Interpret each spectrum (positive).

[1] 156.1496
(72.0814, 100%) C4H10N+
(85.0766, 99%) C4H9N2+
(156.1495, 51%) C8H18N3+ precursor
(58.0658, 5%) C3H8N+
(110.0714, 5%)
(86.0605, 5%)
(111.0919, 4%) C6H11N2+
(84.0812, 4%)
(99.0922, 2%)
Assignment: Ion C8H18N3+, likely [M+H]+ of C8H17N3; structure open. Energy setting: 30.

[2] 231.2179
(72.0814, 100%) C4H10N+
(213.2074, 51%) C11H25N4+
(146.1651, 47%) C7H20N3+
(231.2178, 44%) C11H27N4O+ precursor
(75.0922, 34%) C3H11N2+
(126.0915, 31%) C7H12NO+
(125.1073, 28%) C7H13N2+
(129.1388, 27%) C7H17N2+
(112.1124, 26%) C7H14N+
(143.1176, 26%) C7H15N2O+
(214.1909, 19%) C11H24N3O+
(86.0605, 16%) C4H8NO+
(98.0604, 15%) C5H8NO+
(196.1807, 11%) C11H22N3+
(58.0658, 10%) C3H8N+
(142.1337, 7%) C7H16N3+
(84.1011, 5%)
(215.0835, 5%)
(77.0710, 5%) C2H9N2O+
Assignment: Ion C11H27N4O+, likely [M+H]+ of C11H26N4O; structure open. Energy setting: 30.
Ranked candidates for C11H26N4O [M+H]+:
  NCCCCNCCCNC(=O)CCCN (in silico): 17%
  NCCCNCCCCNC(=O)CCCN (in silico): 3%
  other: 80%

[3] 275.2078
(275.2076, 100%) C12H27N4O3+ precursor
(72.0814, 92%) C4H10N+
(187.1075, 44%) C8H15N2O3+
(75.0923, 44%) C3H11N2+
(146.1649, 31%) C7H20N3+
(258.1807, 29%)
(169.0970, 26%)
(129.1384, 23%) C7H17N2+
(170.0808, 21%)
(257.1971, 18%) C12H25N4O2+
(112.1122, 17%) C7H14N+
(240.1704, 16%) C12H22N3O2+
(58.0658, 15%) C3H8N+
(141.1021, 12%) C7H13N2O+
(186.1234, 9%) C8H16N3O2+
(79.9792, 5%)
(236.8218, 4%)
(130.0500, 4%) C5H8NO3+
(263.8816, 4%)
(213.1977, 4%)
(126.0912, 4%) C7H12NO+
(176.9006, 4%)
(170.0736, 4%)
(218.9691, 4%)
Assignment: Ion C12H27N4O3+, likely [M+H]+ of C12H26N4O3; structure open. Class: Carboxylic acids and derivatives. Energy setting: 30.
Ranked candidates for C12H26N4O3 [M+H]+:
  NCCCCNCCCNC(=O)CCC(N)C(=O)O (in silico): 17%
  NCCCNCCCCNC(=O)CCC(N)C(=O)O: 8%
  other: 75%

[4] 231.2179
(72.0814, 100%) C4H10N+
(231.2178, 66%) C11H27N4O+ precursor
(213.2072, 65%) C11H25N4+
(146.1650, 57%) C7H20N3+
(75.0922, 35%) C3H11N2+
(126.0915, 35%) C7H12NO+
(112.1124, 30%) C7H14N+
(129.1387, 28%) C7H17N2+
(125.1074, 26%) C7H13N2+
(143.1178, 22%) C7H15N2O+
(98.0602, 19%) C5H8NO+
(86.0606, 12%) C4H8NO+
(196.1807, 12%) C11H22N3+
(214.1916, 12%) C11H24N3O+
(174.9877, 10%)
(177.8755, 10%)
(213.1798, 9%)
(132.8783, 9%)
(114.0956, 8%)
(146.0496, 8%)
Assignment: Ion C11H27N4O+, likely [M+H]+ of C11H26N4O; structure open. Energy setting: 30.
Ranked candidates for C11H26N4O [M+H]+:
  NCCCCNCCCNC(=O)CCCN (in silico): 17%
  NCCCNCCCCNC(=O)CCCN (in silico): 3%
  other: 80%

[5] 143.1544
(72.0815, 100%) C4H10N+
(126.1279, 48%) C8H16N+
(118.9676, 6%)
(143.1543, 6%) C8H19N2+ precursor
(116.9721, 2%)
Assignment: Ion formula C8H19N2+; adduct and structure open. Energy setting: 30.

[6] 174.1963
(72.0814, 100%) C4H10N+
(86.0606, 25%)
(157.1335, 21%)
(156.1495, 15%)
(85.0766, 8%) C4H9N2+
(129.1387, 5%) C7H17N2+
(112.1123, 3%)
(103.0869, 3%)
Assignment: Ion C9H24N3+, likely [M+H]+ of C9H23N3; structure open. Class: Organonitrogen compounds. Energy setting: 30.
Ranked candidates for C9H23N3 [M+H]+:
  N'-(4-aminobutyl)pentane-1,5-diamine, NCCCCCNCCCCN: 18%
  1-N-(4-aminobutyl)pentane-1,4-diamine, CC(N)CCCNCCCCN: 7%
  other: 75%

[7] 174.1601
(72.0814, 100%) C4H10N+
(86.0606, 22%) C4H8NO+
(157.1335, 19%) C8H17N2O+
(156.1495, 15%) C8H18N3+
(85.0766, 7%) C4H9N2+
(174.1600, 7%) C8H20N3O+ precursor
(129.1387, 4%) C7H17N2+
(86.0970, 4%)
(112.1123, 3%)
(103.0869, 2%)
Assignment: Ion C8H20N3O+, likely [M+H]+ of C8H19N3O; structure open. Class: Carboxylic acids and derivatives. Energy setting: 30.
Ranked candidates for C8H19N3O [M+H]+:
  N-[3-(4-aminobutylamino)propyl]formamide, NCCCCNCCCNC=O (in silico): 9%
  NCCCCN(C=O)CCCN (in silico): 6%
  NCCCNCCCCNC=O (in silico): 3%
  other: 82%

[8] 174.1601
(72.0814, 100%) C4H10N+
(157.1335, 28%) C8H17N2O+
(86.0606, 23%) C4H8NO+
(156.1494, 19%)
(174.1599, 12%) C8H20N3O+ precursor
(85.0766, 6%)
(112.1123, 5%) C7H14N+
(58.0658, 4%) C3H8N+
(129.1387, 4%) C7H17N2+
(100.0760, 4%) C5H10NO+
Assignment: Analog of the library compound (CCCC(=O)NCCCCNCCCN); mass difference -42.0470, -C3H6. Likely C8H19N3O, observed as [M+H]+. The scaffold is a hypothesis. Energy setting: 30.

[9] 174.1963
(72.0814, 100%) C4H10N+
(86.0606, 23%)
(157.1335, 20%)
(156.1495, 15%)
(85.0766, 7%) C4H9N2+
(129.1387, 4%) C7H17N2+
(112.1123, 3%)
(103.0869, 2%)
Assignment: Ion C9H24N3+, likely [M+H]+ of C9H23N3; structure open. Energy setting: 30.
Ranked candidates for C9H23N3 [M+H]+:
  N'-(4-aminobutyl)pentane-1,5-diamine, NCCCCCNCCCCN: 18%
  1-N-(4-aminobutyl)pentane-1,4-diamine, CC(N)CCCNCCCCN: 7%
  other: 75%

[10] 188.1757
(72.0814, 100%) C4H10N+ from *CCCCN
(171.1490, 46%) C9H19N2O+
(100.0760, 19%) C5H10NO+ from *CCCNC(C)=O
(188.1755, 12%) C9H22N3O+ precursor
(126.1278, 7%)
(117.1023, 6%) C5H13N2O+ from *NCCCNC(C)=O
Assignment: [M+H]+, C9H21N3O, CC(=O)NCCCNCCCCN, N1-Acetylspermidine [level 2]. Energy setting: 30.

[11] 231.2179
(72.0814, 100%) C4H10N+
(231.2178, 60%) C11H27N4O+ precursor
(146.1649, 48%) C7H20N3+
(213.2069, 44%)
(126.0914, 43%) C7H12NO+
(112.1120, 41%) C7H14N+
(129.1387, 37%) C7H17N2+
(143.1180, 37%) C7H15N2O+
(75.0923, 34%) C3H11N2+
(125.1075, 25%) C7H13N2+
(86.0607, 23%) C4H8NO+
(58.0658, 16%) C3H8N+
(214.1915, 16%) C11H24N3O+
(142.1335, 13%) C7H16N3+
(196.1808, 12%) C11H22N3+
(146.0277, 9%)
(61.0247, 9%)
(168.7916, 9%)
(197.8671, 9%)
(54.9309, 9%)
(169.1486, 9%)
(170.1570, 9%)
(58.8955, 9%)
Assignment: Ion C11H27N4O+, likely [M+H]+ of C11H26N4O; structure open. Energy setting: 30.
Ranked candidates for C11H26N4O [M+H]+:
  NCCCCNCCCNC(=O)CCCN (in silico): 17%
  NCCCNCCCCNC(=O)CCCN (in silico): 3%
  other: 80%

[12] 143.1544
(72.0814, 100%) C4H10N+
(126.1278, 47%) C8H16N+
(143.1542, 6%) C8H19N2+ precursor
Assignment: Ion formula C8H19N2+; adduct and structure open. Class: Organonitrogen compounds. Energy setting: 30.

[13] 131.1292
(72.0814, 100%) C4H10N+ from *CCCCN
(60.0563, 29%)
(114.1028, 21%) C5H12N3+
(131.1291, 7%) C5H15N4+ precursor
(97.0765, 5%)
Assignment: Agmatine, N=C(N)NCCCCN; C5H14N4, [M+H]+. No standard was run. Energy setting: 30.
Ranked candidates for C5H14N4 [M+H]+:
  Agmatine, N=C(N)NCCCCN: 95%
  other: 5%

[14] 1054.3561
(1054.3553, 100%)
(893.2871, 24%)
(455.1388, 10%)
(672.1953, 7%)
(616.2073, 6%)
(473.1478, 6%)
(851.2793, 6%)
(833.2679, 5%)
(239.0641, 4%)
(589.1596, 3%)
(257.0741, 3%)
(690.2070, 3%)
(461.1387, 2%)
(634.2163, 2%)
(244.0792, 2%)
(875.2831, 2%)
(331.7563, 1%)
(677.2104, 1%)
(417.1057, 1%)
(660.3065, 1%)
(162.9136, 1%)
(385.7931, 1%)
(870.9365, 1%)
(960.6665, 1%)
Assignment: No confident match or formula. Energy setting: 30.

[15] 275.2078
(275.2077, 100%) C12H27N4O3+ precursor
(72.0814, 95%) C4H10N+
(187.1075, 51%) C8H15N2O3+
(75.0923, 36%) C3H11N2+
(169.0968, 27%)
(258.1806, 25%)
(146.1652, 24%) C7H20N3+
(112.1123, 19%) C7H14N+
(58.0658, 18%) C3H8N+
(141.1022, 15%) C7H13N2O+
(257.1967, 15%)
(240.1710, 14%) C12H22N3O2+
(129.1388, 14%) C7H17N2+
(170.0811, 13%)
(186.1236, 7%) C8H16N3O2+
(235.1329, 6%)
(98.0604, 5%) C5H8NO+
(57.9266, 4%)
Assignment: Ion C12H27N4O3+, likely [M+H]+ of C12H26N4O3; structure open. Class: Carboxylic acids and derivatives. Energy setting: 30.
Ranked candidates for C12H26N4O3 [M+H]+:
  NCCCCNCCCNC(=O)C(N)CCC(=O)O (in silico): 16%
  NCCCNCCCCNC(=O)CCC(N)C(=O)O: 4%
  other: 80%

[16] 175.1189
(70.0657, 100%) C4H8N+
(175.1188, 60%) C6H15N4O2+ precursor
(60.0563, 57%)
(116.0707, 50%) C5H10NO2+ from *CCCC(N)C(=O)O
(130.0975, 21%) C5H12N3O+
(158.0923, 18%) C6H12N3O2+
(112.0871, 7%) C5H10N3+
(72.0814, 6%) C4H10N+
(88.0220, 5%)
(130.0322, 4%)
(157.1083, 3%) C6H13N4O+
Assignment: [M+H]+, C6H14N4O2, C(N)(CCCNC(=N)N)C(=O)O, Arginine [level 2]. Class: Organic acids and derivatives / Carboxylic acids and derivatives. Energy setting: 30.

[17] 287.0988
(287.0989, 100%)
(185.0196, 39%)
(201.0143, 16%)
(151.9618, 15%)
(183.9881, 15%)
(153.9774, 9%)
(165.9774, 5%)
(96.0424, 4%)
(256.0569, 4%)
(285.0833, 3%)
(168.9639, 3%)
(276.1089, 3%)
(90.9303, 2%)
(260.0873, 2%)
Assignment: No confident match or formula. Energy setting: 30.

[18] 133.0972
(70.0658, 100%) C4H8N+
(88.0221, 39%)
(116.0709, 33%) C5H10NO2+
(58.0659, 3%)
Assignment: Ion C5H13N2O2+, likely [M+H]+ of C5H12N2O2; structure open. Class: Carboxylic acids and derivatives. Energy setting: 30.
Ranked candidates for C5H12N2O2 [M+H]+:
  Ornithine, NCCCC(N)C(=O)O: 26%
  other: 74%
